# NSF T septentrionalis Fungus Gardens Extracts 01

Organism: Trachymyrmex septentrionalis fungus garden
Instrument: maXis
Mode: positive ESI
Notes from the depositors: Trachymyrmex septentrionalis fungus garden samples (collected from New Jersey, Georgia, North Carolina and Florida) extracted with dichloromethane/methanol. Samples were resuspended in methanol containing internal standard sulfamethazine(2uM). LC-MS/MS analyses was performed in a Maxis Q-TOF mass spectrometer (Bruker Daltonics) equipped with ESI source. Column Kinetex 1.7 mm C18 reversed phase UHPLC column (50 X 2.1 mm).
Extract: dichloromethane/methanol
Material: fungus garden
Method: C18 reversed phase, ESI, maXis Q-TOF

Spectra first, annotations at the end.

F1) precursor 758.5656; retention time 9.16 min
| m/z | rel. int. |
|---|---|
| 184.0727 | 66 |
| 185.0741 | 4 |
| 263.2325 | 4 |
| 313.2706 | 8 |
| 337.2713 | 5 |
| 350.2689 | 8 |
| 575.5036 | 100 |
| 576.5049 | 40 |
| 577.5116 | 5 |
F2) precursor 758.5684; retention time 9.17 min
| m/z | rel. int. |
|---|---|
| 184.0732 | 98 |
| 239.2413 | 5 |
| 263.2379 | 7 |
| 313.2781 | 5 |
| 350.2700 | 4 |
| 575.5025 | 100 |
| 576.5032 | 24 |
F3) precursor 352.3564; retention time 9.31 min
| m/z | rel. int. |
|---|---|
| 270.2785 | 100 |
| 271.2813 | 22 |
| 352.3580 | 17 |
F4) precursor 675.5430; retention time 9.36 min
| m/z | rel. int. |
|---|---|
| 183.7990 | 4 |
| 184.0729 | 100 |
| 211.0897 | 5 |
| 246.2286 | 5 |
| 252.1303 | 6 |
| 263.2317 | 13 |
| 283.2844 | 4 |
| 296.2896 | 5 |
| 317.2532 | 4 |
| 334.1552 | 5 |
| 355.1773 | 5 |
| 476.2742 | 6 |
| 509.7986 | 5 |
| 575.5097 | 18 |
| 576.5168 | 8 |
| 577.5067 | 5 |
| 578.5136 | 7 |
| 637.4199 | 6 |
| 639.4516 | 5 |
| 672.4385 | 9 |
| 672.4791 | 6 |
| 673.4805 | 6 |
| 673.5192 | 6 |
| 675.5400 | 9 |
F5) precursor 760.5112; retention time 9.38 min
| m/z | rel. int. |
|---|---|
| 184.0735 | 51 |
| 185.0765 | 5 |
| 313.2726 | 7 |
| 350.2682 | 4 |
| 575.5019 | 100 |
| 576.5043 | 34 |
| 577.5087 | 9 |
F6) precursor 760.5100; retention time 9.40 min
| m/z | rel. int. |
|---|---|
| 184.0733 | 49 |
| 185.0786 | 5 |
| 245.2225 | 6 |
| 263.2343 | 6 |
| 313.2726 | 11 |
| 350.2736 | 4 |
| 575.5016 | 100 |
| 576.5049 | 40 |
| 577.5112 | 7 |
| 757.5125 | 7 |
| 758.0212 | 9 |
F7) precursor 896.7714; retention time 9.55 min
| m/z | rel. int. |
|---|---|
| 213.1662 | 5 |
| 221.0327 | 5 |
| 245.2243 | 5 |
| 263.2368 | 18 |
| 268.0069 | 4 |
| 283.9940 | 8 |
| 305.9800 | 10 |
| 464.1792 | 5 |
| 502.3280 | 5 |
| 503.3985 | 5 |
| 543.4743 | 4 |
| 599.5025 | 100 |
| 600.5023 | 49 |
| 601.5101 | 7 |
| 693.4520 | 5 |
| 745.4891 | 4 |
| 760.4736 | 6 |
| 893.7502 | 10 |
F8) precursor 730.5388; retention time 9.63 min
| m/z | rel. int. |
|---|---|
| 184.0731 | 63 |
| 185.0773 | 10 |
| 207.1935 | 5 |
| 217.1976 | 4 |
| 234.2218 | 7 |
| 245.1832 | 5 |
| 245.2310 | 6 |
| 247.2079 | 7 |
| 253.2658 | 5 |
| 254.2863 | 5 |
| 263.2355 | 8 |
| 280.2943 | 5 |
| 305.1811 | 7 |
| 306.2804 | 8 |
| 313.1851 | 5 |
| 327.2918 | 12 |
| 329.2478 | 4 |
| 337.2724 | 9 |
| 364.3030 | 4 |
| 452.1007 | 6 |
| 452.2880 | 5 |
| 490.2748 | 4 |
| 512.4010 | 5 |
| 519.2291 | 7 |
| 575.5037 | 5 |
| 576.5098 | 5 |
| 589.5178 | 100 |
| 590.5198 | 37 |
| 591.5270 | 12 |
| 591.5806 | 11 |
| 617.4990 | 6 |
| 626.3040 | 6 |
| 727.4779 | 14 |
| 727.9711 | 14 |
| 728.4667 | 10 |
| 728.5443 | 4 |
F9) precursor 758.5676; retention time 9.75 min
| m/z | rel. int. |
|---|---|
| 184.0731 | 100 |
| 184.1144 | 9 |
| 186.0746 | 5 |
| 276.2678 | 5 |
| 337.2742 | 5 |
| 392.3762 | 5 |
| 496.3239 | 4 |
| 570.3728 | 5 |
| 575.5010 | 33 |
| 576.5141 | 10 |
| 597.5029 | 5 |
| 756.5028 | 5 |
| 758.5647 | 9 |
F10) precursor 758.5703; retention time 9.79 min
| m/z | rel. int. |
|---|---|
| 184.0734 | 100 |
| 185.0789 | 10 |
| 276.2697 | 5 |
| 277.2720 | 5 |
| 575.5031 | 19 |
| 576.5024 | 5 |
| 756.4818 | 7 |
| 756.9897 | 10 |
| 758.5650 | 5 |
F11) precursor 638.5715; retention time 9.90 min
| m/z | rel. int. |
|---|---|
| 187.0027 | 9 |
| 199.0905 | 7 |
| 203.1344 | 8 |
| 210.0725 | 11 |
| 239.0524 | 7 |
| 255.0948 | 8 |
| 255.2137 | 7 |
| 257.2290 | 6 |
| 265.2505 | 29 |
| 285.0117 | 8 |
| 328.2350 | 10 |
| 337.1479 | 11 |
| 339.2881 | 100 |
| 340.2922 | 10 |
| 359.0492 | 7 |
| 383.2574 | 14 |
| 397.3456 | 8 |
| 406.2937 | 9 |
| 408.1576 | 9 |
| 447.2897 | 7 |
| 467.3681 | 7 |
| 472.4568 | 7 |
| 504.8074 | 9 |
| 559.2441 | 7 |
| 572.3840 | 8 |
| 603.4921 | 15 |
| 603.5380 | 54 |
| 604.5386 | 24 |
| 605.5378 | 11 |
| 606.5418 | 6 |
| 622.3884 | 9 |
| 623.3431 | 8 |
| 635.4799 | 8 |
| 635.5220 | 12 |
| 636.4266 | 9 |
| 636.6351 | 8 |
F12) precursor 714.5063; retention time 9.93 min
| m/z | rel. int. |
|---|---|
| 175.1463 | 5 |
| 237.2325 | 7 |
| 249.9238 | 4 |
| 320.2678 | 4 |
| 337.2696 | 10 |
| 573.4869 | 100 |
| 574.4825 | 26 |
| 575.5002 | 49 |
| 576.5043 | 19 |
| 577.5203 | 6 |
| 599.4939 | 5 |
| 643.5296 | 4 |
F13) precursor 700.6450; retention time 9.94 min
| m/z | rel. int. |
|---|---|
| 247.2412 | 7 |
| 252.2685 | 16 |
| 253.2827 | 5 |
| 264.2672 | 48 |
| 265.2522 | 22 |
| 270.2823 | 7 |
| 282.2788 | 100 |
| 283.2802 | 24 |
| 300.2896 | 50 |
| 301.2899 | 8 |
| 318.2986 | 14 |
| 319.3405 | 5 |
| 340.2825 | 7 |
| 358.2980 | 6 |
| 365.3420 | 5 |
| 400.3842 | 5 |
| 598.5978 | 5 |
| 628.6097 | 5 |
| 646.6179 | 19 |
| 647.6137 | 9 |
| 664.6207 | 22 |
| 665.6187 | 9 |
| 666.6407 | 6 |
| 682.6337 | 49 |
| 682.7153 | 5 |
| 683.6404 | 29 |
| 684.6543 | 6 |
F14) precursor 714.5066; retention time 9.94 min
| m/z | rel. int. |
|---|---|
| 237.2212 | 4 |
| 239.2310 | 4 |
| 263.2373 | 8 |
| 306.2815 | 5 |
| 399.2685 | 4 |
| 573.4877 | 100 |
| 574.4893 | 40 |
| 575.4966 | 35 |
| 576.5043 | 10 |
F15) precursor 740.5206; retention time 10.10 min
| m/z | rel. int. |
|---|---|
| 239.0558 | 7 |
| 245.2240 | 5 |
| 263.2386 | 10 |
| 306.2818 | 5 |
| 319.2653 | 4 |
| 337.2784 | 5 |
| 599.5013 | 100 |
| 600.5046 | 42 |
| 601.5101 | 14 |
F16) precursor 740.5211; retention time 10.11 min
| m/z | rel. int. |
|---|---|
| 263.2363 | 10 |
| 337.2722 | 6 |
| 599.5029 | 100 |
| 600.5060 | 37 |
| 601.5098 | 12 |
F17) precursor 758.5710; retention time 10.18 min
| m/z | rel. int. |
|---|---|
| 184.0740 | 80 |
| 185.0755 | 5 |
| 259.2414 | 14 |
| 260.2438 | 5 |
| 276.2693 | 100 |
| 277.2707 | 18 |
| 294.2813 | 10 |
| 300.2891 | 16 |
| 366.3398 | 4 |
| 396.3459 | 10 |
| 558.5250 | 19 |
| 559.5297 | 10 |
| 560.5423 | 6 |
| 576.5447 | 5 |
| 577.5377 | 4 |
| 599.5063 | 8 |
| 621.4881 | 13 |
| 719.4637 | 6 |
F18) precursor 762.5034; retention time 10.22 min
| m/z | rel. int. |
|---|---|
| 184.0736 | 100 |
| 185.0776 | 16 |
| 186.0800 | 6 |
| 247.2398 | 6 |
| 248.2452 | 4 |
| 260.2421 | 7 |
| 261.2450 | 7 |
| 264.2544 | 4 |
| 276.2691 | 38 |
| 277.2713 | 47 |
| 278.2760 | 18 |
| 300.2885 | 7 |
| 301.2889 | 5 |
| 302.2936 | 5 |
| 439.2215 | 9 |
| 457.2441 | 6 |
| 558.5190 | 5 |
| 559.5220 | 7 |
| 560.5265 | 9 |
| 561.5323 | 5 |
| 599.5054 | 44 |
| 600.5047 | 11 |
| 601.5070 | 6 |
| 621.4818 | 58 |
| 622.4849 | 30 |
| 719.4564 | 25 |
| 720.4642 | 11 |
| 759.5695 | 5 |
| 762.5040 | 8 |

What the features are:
F1 (758.5656): PC 34:2, C42H80NO8P, [M+H]+; phosphatidylcholine by its class-specific fragments.
Peaks: 184.0727 C5H15NO4P+; 350.2689 C21H36NO3+; 575.5036 C37H67O4+
F2 (758.5684): PC 34:2, C42H80NO8P, [M+H]+; phosphatidylcholine by its class-specific fragments.
Peaks: 184.0732 C5H15NO4P+; 263.2379 C18H31O+; 350.2700 C21H36NO3+; 575.5025 C37H67O4+
F3 (352.3564): C23H46NO+; most likely C23H45NO as [M+H]+. No structure assigned.
Peaks: 270.2785 C17H36NO+ (loss of C6H10); 352.3580 C23H46NO+ (precursor)
Structure candidates for C23H45NO [M+H]+, most likely first: N-cyclohexylheptadecanamide, CCCCCCCCCCCCCCCCC(=O)NC1CCCCC1, p=0.25; CCCCCCCCCCCCCCCC(=O)N(C)C1CCCCC1 (in silico), p=0.04; other, p=0.71
F4 (675.5430): [M+H]+ of SM 32:1;O2, C37H75N2O6P (rule-based lipid annotation). Only the total of carbons and double bonds is known.
Peaks: 184.0729 C5H15NO4P+; 263.2317 C13H31N2O3+; 577.5067 C32H70N2O4P+ (loss of C5H6O2); 675.5400 C37H76N2O6P+ (precursor)
F5 (760.5112): Level 3: PS 34:2 | C40H74NO10P | [M+H]+. Only the total of carbons and double bonds is known.
Peaks: 313.2726 C19H37O3+; 350.2682 C21H36NO3+; 575.5019 C37H67O4+
F6 (760.5100): Fragments are those of a phosphatidylserine. Mass fits PS 34:2, C40H74NO10P, as [M+H]+.
Peaks: 313.2726 C19H37O3+; 575.5016 C37H67O4+
F7 (896.7714): Level 3: TG 54:6 | C57H98O6 | [M+NH4]+.
Peaks: 263.2368 C18H31O+; 543.4743 C36H63O3+; 599.5025 C39H67O4+
F8 (730.5388): Composition C40H77NO8P+; not identified further. Likely class: Glycerophospholipids. Estimated probability 1.00.
Peaks: 184.0731 C5H15NO4P+; 234.2218 C16H28N+; 263.2355 C18H31O+; 327.2918 C23H37N+•; 329.2478 C22H33O2+; 337.2724 C21H37O3+; 575.5037 C37H67O4+; 576.5098 C33H71NO4P+; 589.5178 C38H69O4+
F9 (758.5676): [M+H]+ of PC 34:2, C42H80NO8P (rule-based lipid annotation).
Peaks: 184.0731 C5H15NO4P+; 276.2678 C19H34N+; 337.2742 C21H37O3+; 575.5010 C37H67O4+; 576.5141 C40H66NO+; 758.5647 C42H81NO8P+ (precursor)
F10 (758.5703): Lipid: PC 34:2 (C42H80NO8P, [M+H]+).
Peaks: 184.0734 C5H15NO4P+; 575.5031 C37H67O4+; 758.5650 C42H81NO8P+ (precursor)
F11 (638.5715): DG 18:1_18:1, C39H72O5, [M+NH4]+; diacylglycerol by its class-specific fragments.
Peaks: 339.2881 C21H39O3+; 605.5378 C38H71NO4+•
F12 (714.5063): phosphatidylethanolamine; PE 34:3; C39H72NO8P; [M+H]+.
Peaks: 573.4869 C37H65O4+; 574.4825 C36H64NO4+; 575.5002 C37H67O4+; 577.5203 C37H69O4+
F13 (700.6450): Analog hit: Cer 42:1;O3 | [M+H]+ | delta +34.0055 | +H2O2. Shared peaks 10, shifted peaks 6. Ion C42H86NO6+, neutral C42H85NO6. The formula is firmer than the structure.
Peaks: 247.2412 C18H31+; 252.2685 C17H34N+; 264.2672 C18H34N+; 265.2522 C18H33O+; 282.2788 C18H36NO+; 300.2896 C18H38NO2+; 301.2899 C22H37+; 664.6207 C42H82NO4+ (loss of 2 H2O); 682.6337 C42H84NO5+ (loss of H2O)
F14 (714.5066): Fragments are those of a phosphatidylethanolamine. Mass fits PE 34:3, C39H72NO8P, as [M+H]+. Only the total of carbons and double bonds is known.
Peaks: 237.2212 C16H29O+; 263.2373 C18H31O+; 573.4877 C37H65O4+
F15 (740.5206): Level 3: PE 36:4 | C41H74NO8P | [M+H]+.
Peaks: 599.5013 C39H67O4+
F16 (740.5211): [M+H]+ of PE 36:4, C41H74NO8P (rule-based lipid annotation).
Peaks: 263.2363 C18H31O+; 337.2722 C21H37O3+; 599.5029 C39H67O4+
F17 (758.5710): PC 34:2, C42H80NO8P, [M+H]+; phosphatidylcholine by its class-specific fragments.
Peaks: 184.0740 C5H15NO4P+; 259.2414 C19H31+; 276.2693 C19H34N+; 300.2891 C18H38NO2+; 396.3459 C24H46NO3+; 558.5250 C37H68NO2+; 559.5297 C34H71O5+; 560.5423 C37H70NO2+; 576.5447 C34H75NO3P+; 621.4881 C41H65O4+
F18 (762.5034): Composition C41H74NNaO8P+; not identified further. Likely class: Glycerophospholipids. Estimated probability 0.96.
Peaks: 276.2691 C19H34N+; 300.2885 C18H38NO2+; 301.2889 C22H37+; 439.2215 C21H37NaO6P+; 558.5190 C35H69NNaO2+; 599.5054 C39H67O4+; 621.4818 C39H66NaO4+; 762.5040 C41H74NNaO8P+ (precursor)
